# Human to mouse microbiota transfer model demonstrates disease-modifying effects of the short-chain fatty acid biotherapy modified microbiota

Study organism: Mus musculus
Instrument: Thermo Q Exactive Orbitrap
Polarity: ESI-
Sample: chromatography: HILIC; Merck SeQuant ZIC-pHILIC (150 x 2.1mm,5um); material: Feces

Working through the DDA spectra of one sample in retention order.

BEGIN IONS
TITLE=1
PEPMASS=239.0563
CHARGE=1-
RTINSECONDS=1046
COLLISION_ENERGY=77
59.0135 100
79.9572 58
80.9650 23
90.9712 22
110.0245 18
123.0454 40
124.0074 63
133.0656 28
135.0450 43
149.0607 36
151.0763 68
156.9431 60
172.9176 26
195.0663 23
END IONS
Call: Likely formula C11H12O6 ([M-H]-, ion C11H11O6-). Confidence 0.93.

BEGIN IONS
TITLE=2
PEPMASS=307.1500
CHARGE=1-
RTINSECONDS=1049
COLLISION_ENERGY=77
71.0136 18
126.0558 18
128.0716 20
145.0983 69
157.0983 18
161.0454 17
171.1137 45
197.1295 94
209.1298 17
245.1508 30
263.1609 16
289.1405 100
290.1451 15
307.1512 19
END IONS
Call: Likely formula C12H24N2O7 ([M-H]-, ion C12H23N2O7-). Confidence 1.00.

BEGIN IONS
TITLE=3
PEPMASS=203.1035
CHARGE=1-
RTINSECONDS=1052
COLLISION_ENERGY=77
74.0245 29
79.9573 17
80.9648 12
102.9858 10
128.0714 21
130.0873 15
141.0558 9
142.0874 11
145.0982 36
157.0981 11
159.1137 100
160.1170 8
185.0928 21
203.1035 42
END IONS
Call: The ion is C8H15N2O4-. Class: Carboxylic acids and derivatives. Confidence 1.00.
